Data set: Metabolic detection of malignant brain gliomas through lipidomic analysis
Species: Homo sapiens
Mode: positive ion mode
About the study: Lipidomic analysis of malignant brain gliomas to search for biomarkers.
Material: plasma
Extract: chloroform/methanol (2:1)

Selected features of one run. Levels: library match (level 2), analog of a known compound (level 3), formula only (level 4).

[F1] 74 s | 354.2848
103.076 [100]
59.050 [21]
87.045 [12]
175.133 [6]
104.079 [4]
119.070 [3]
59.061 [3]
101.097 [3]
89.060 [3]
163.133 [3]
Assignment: Likely formula C17H36O6 ([M+NH4]+, ion C17H40NO6+).
Chance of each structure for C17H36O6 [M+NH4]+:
  CCCCOCCOCCOCOCCOCCOCCCC 0.42
  not listed 0.58
Peaks:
  175.133 = C9H19O3+
  103.076 = C5H11O2+
  87.045 = C4H7O2+
  59.050 = C3H7O+

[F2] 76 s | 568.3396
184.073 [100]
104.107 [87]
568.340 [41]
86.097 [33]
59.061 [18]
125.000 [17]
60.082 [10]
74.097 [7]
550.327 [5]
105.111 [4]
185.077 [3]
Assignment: LPC 22:6, C30H50NO7P, [M+H]+; lysophosphatidylcholine by its class-specific fragments.
Peaks:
  568.340 = precursor
  125.000 = C2H6O4P+
  104.107 = C5H14NO+
  86.097 = C5H12N+
  74.097 = C4H12N+
  60.082 = C3H10N+

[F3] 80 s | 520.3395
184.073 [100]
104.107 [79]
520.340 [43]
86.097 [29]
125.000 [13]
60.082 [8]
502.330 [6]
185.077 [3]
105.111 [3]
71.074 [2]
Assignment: [M+H]+ of LPC 18:2, C26H50NO7P (rule-based lipid annotation).
Peaks:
  520.340 = precursor
  502.330 = C26H49NO6P+
  125.000 = C2H6O4P+
  104.107 = C5H14NO+
  86.097 = C5H12N+
  60.082 = C3H10N+

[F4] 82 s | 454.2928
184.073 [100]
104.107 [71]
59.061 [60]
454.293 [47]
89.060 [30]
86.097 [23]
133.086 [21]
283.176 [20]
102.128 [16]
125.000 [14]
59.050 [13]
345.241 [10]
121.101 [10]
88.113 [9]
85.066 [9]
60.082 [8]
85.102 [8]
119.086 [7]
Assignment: Fragments are those of a lysophosphatidylcholine. Mass fits LPC 13:0, C21H44NO7P, as [M+H]+.
Peaks:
  454.293 = precursor
  133.086 = C6H13O3+
  125.000 = C2H6O4P+
  121.101 = C9H13+
  119.086 = C9H11+
  104.107 = C5H14NO+
  102.128 = C6H16N+
  89.060 = C4H9O2+
  88.113 = C5H14N+
  86.097 = C5H12N+
  85.102 = C6H13+
  85.066 = C5H9O+
  60.082 = C3H10N+
  59.050 = C3H7O+

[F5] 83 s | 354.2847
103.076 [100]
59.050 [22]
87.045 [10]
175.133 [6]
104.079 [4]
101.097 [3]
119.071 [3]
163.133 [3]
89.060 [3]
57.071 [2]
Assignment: Likely formula C17H36O6 ([M+NH4]+, ion C17H40NO6+). Likely class: Organooxygen compounds.
Chance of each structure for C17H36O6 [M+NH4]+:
  CCCCOCCOCCOCOCCOCCOCCCC 0.42
  not listed 0.58
Peaks:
  175.133 = C9H19O3+
  103.076 = C5H11O2+
  87.045 = C4H7O2+
  59.050 = C3H7O+

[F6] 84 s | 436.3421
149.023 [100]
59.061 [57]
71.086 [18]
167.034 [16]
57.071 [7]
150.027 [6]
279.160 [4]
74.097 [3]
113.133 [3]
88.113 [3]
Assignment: Likely formula C26H42O4 ([M+NH4]+, ion C26H46NO4+). Likely class: Benzene and substituted derivatives.
Peaks:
  279.160 = C16H23O4+
  167.034 = C8H7O4+
  149.023 = C8H5O3+
  71.086 = C5H11+
  57.071 = C4H9+

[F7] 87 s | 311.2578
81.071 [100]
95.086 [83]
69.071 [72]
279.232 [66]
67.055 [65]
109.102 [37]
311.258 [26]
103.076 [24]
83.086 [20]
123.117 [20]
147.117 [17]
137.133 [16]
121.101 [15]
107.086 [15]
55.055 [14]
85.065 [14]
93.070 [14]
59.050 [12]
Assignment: The ion is C19H35O3+.
Peaks:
  311.258 = precursor
  279.232 = C18H31O2+
  147.117 = C11H15+
  137.133 = C10H17+
  123.117 = C9H15+
  121.101 = C9H13+
  109.102 = C8H13+
  107.086 = C8H11+
  103.076 = C5H11O2+
  95.086 = C7H11+
  93.070 = C7H9+
  85.065 = C5H9O+
  83.086 = C6H11+
  81.071 = C6H9+
  69.071 = C5H9+
  67.055 = C5H7+
  59.050 = C3H7O+
  55.055 = C4H7+

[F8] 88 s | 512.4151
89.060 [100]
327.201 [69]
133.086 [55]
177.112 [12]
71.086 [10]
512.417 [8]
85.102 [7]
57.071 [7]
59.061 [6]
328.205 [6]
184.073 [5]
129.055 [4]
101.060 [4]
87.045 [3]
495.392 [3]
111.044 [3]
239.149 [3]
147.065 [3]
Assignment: Likely formula C26H54O8 ([M+NH4]+, ion C26H58NO8+).
Chance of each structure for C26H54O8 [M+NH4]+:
  Dodecylheptaglycol, CCCCCCCCCCCCOCCOCCOCCOCCOCCOCCOCCO 0.30
  CCCCCCCCCCC(C)OCCOCCOCCOCCOCCOCCOCCO (in silico) 0.05
  not listed 0.65
Peaks:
  512.417 = precursor
  327.201 = C14H31O8+
  177.112 = C8H17O4+
  133.086 = C6H13O3+
  129.055 = C6H9O3+
  89.060 = C4H9O2+
  85.102 = C6H13+
  71.086 = C5H11+
  57.071 = C4H9+

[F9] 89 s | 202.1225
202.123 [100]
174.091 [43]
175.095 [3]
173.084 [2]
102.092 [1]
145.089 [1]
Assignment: Likely formula C13H15NO ([M+H]+, ion C13H16NO+). Likely class: Quinolines and derivatives.
Chance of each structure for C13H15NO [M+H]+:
  6-ethoxy-2,4-dimethylquinoline, CCOc1ccc2nc(C)cc(C)c2c1 0.39
  not listed 0.61
Peaks:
  202.123 = precursor
  174.091 = C11H12NO+

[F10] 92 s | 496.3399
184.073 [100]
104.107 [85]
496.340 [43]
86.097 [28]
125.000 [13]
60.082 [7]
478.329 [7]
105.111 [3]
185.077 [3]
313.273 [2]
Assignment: lysophosphatidylcholine; LPC 16:0; C24H50NO7P; [M+H]+.
Peaks:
  496.340 = precursor
  478.329 = C24H49NO6P+
  125.000 = C2H6O4P+
  104.107 = C5H14NO+
  86.097 = C5H12N+
  60.082 = C3H10N+

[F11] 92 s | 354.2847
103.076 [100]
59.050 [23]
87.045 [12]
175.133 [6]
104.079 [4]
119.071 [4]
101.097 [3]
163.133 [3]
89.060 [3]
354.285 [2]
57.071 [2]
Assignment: Likely formula C17H36O6 ([M+NH4]+, ion C17H40NO6+). Likely class: Organooxygen compounds.
Chance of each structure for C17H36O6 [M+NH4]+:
  CCCCOCCOCCOCOCCOCCOCCCC 0.42
  not listed 0.58
Peaks:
  354.285 = precursor
  175.133 = C9H19O3+
  103.076 = C5H11O2+
  87.045 = C4H7O2+
  59.050 = C3H7O+

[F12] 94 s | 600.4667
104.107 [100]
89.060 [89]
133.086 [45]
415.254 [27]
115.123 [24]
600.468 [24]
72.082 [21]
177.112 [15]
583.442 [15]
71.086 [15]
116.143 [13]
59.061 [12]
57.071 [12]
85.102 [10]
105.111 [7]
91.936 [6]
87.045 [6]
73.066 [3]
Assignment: The ion is C30H66NO10+. Likely class: Organooxygen compounds.
Peaks:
  600.468 = precursor
  583.442 = C30H63O10+
  415.254 = C18H39O10+
  177.112 = C8H17O4+
  133.086 = C6H13O3+
  89.060 = C4H9O2+
  87.045 = C4H7O2+
  85.102 = C6H13+
  71.086 = C5H11+
  57.071 = C4H9+

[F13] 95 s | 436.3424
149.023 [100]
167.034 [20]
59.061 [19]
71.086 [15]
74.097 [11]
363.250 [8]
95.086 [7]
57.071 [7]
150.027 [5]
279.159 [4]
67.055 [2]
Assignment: Likely formula C26H42O4 ([M+NH4]+, ion C26H46NO4+). Likely class: Benzene and substituted derivatives.
Peaks:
  279.159 = C16H23O4+
  167.034 = C8H7O4+
  149.023 = C8H5O3+
  95.086 = C7H11+
  71.086 = C5H11+
  57.071 = C4H9+

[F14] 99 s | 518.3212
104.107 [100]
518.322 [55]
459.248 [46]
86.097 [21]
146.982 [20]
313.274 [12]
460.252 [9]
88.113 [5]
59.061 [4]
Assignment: Lipid LPC 16:0 (C24H50NO7P, [M+Na]+), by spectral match.
Peaks:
  518.322 = precursor
  459.248 = C21H41NaO7P+
  313.274 = C19H37O3+
  146.982 = C2H5NaO4P+
  104.107 = C5H14NO+
  86.097 = C5H12N+

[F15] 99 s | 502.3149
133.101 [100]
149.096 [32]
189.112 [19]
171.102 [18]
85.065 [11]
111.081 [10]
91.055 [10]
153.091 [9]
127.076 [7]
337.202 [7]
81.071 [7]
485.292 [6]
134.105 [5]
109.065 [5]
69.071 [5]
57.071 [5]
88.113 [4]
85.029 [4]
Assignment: Level 3: C29H40O6 | [M+NH4]+ | CCCc1ccc(C2OC(C(O)CO)C3OC(c4ccc(CCC)cc4)OC(CCC)C3O2)cc1 or isomer. Compound class: Benzene and substituted derivatives.
Peaks:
  485.292 = C29H41O6+
  189.112 = C9H17O4+
  171.102 = C9H15O3+
  153.091 = C9H13O2+
  149.096 = C10H13O+
  133.101 = C10H13+
  109.065 = C7H9O+
  91.055 = C7H7+
  85.065 = C5H9O+

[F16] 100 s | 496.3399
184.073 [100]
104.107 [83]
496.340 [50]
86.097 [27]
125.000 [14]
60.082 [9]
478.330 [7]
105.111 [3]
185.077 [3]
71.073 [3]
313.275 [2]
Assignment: Lipid: LPC 16:0 (C24H50NO7P, [M+H]+).
Peaks:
  496.340 = precursor
  478.330 = C24H49NO6P+
  125.000 = C2H6O4P+
  104.107 = C5H14NO+
  86.097 = C5H12N+
  60.082 = C3H10N+

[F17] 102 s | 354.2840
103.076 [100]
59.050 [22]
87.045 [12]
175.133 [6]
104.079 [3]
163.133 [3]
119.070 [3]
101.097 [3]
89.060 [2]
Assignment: Likely formula C17H36O6 ([M+NH4]+, ion C17H40NO6+). Likely class: Organooxygen compounds.
Chance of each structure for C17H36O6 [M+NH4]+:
  CCCCOCCOCCOCOCCOCCOCCCC 0.42
  not listed 0.58
Peaks:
  175.133 = C9H19O3+
  103.076 = C5H11O2+
  87.045 = C4H7O2+
  59.050 = C3H7O+

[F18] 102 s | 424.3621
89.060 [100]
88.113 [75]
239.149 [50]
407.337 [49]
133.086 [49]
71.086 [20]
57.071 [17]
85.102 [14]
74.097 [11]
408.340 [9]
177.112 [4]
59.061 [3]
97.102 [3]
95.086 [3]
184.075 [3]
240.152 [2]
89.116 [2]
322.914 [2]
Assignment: The ion is C22H50NO6+. Likely class: Organooxygen compounds.
Peaks:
  407.337 = C22H47O6+
  239.149 = C10H23O6+
  85.102 = C6H13+
  71.086 = C5H11+
  57.071 = C4H9+

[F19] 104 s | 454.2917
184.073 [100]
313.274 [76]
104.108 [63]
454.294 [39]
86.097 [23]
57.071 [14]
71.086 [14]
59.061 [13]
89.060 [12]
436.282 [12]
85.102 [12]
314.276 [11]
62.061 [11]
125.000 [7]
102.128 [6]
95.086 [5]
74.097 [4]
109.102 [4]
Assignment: The ion is C21H45NO7P+. Likely class: Glycerophospholipids.
Peaks:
  454.294 = precursor
  436.282 = C21H43NO6P+
  313.274 = C19H37O3+
  125.000 = C2H6O4P+
  104.108 = C5H14NO+
  102.128 = C6H16N+
  95.086 = C7H11+
  89.060 = C4H9O2+
  86.097 = C5H12N+
  85.102 = C6H13+
  74.097 = C4H12N+
  71.086 = C5H11+
  62.061 = C2H8NO+
  57.071 = C4H9+

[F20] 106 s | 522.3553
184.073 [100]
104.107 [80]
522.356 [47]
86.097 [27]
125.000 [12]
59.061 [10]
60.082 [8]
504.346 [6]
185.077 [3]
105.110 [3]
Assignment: [M+H]+ of LPC 18:1, C26H52NO7P (rule-based lipid annotation). The chain is known only by its carbons and double bonds.
Peaks:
  522.356 = precursor
  504.346 = C26H51NO6P+
  125.000 = C2H6O4P+
  104.107 = C5H14NO+
  86.097 = C5H12N+
  60.082 = C3H10N+

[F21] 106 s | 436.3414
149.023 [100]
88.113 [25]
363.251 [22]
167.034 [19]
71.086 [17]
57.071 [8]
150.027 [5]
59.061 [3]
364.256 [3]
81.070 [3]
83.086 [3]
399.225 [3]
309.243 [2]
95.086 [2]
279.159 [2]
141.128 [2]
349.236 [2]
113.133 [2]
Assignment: The ion is C26H46NO4+. Likely class: Benzene and substituted derivatives.
Peaks:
  167.034 = C8H7O4+
  149.023 = C8H5O3+
  71.086 = C5H11+
  57.071 = C4H9+

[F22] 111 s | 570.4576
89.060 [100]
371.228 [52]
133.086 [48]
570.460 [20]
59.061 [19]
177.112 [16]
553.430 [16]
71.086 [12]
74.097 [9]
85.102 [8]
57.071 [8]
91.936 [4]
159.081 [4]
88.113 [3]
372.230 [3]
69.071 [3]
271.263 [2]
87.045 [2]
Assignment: Likely formula C29H60O9 ([M+NH4]+, ion C29H64NO9+). Likely class: Organooxygen compounds.
Chance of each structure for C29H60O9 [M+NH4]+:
  CCCCCCCCCCCC(C)OCCOCCOCCOCCOCCOCCOCCOCCO 0.26
  CCCCCCCCCCCCCOCCOCCOCCOCCOCCOCCOCCOCCO 0.14
  CCCCCCCCCCC(CC)OCCOCCOCCOCCOCCOCCOCCOCCO (in silico) 0.04
  CCCCCCC(CCCCCC)OCCOCCOCCOCCOCCOCCOCCOCCO (in silico) 0.03
  not listed 0.53
Peaks:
  570.460 = precursor
  553.430 = C29H61O9+
  371.228 = C16H35O9+
  177.112 = C8H17O4+
  133.086 = C6H13O3+
  89.060 = C4H9O2+
  85.102 = C6H13+
  71.086 = C5H11+
  57.071 = C4H9+

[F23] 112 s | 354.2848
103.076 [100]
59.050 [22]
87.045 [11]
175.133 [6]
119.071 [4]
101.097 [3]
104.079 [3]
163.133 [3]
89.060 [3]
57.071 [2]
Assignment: Likely formula C17H36O6 ([M+NH4]+, ion C17H40NO6+).
Chance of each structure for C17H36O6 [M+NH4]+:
  CCCCOCCOCCOCOCCOCCOCCCC 0.42
  not listed 0.58
Peaks:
  175.133 = C9H19O3+
  103.076 = C5H11O2+
  87.045 = C4H7O2+
  59.050 = C3H7O+

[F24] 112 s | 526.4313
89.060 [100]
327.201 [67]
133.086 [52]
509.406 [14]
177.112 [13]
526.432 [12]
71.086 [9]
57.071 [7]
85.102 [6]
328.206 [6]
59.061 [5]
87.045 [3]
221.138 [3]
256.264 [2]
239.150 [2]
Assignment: Likely formula C27H56O8 ([M+NH4]+, ion C27H60NO8+).
Chance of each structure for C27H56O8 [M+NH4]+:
  CCCCCCCCCCCCCOCCOCCOCCOCCOCCOCCOCCO 0.19
  CCCCCCCCCCCC(C)OCCOCCOCCOCCOCCOCCOCCO (in silico) 0.10
  not listed 0.71
Peaks:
  526.432 = precursor
  509.406 = C27H57O8+
  327.201 = C14H31O8+
  85.102 = C6H13+
  71.086 = C5H11+
  57.071 = C4H9+

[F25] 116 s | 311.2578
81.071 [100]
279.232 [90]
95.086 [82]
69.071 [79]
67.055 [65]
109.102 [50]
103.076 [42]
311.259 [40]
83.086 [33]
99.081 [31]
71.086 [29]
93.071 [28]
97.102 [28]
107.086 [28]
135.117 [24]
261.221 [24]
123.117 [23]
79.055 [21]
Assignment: The ion is C19H35O3+.
Peaks:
  311.259 = precursor
  279.232 = C18H31O2+
  261.221 = C18H29O+
  135.117 = C10H15+
  123.117 = C9H15+
  109.102 = C8H13+
  107.086 = C8H11+
  103.076 = C5H11O2+
  99.081 = C6H11O+
  97.102 = C7H13+
  95.086 = C7H11+
  93.071 = C7H9+
  83.086 = C6H11+
  81.071 = C6H9+
  79.055 = C6H7+
  71.086 = C5H11+
  69.071 = C5H9+
  67.055 = C5H7+

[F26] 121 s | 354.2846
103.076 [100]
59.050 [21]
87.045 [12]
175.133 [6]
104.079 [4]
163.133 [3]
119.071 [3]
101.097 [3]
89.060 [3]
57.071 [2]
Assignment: Likely formula C17H36O6 ([M+NH4]+, ion C17H40NO6+). Likely class: Organooxygen compounds.
Chance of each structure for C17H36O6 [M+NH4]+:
  CCCCOCCOCCOCOCCOCCOCCCC 0.42
  not listed 0.58
Peaks:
  175.133 = C9H19O3+
  103.076 = C5H11O2+
  87.045 = C4H7O2+
  59.050 = C3H7O+

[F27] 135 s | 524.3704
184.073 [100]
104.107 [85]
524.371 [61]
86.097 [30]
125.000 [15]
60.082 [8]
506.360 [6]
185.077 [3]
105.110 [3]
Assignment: lysophosphatidylcholine; LPC 18:0; C26H54NO7P; [M+H]+. Branching and the place of the chain on the backbone are not determined.
Peaks:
  524.371 = precursor
  506.360 = C26H53NO6P+
  125.000 = C2H6O4P+
  104.107 = C5H14NO+
  86.097 = C5H12N+
  60.082 = C3H10N+

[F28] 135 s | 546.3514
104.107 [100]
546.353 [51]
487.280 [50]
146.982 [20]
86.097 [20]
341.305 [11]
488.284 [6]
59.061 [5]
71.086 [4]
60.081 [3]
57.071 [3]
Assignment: The ion is C26H54NNaO7P+. Likely class: Glycerophospholipids.
Peaks:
  546.353 = precursor
  487.280 = C23H45NaO7P+
  341.305 = C21H41O3+
  146.982 = C2H5NaO4P+
  104.107 = C5H14NO+
  86.097 = C5H12N+

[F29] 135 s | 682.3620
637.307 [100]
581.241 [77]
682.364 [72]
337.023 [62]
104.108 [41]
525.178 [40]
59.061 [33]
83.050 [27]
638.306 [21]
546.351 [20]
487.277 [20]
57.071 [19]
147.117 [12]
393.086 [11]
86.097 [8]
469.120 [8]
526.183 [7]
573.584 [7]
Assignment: Ion C37H45FN9O3+; neutral C37H44FN9O3, RDBE 20; structure open.
Peaks:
  682.364 = precursor
  638.306 = C34H37FN9O3+
  637.307 = C35H38FN8O3+
  581.241 = C31H30FN8O3+
  525.178 = C27H22FN8O3+
  469.120 = C23H14FN8O3+
  147.117 = C11H15+
  104.108 = C5H14NO+
  86.097 = C5H12N+
  83.050 = C5H7O+
  59.061 = C2H7N2+
  57.071 = C4H9+
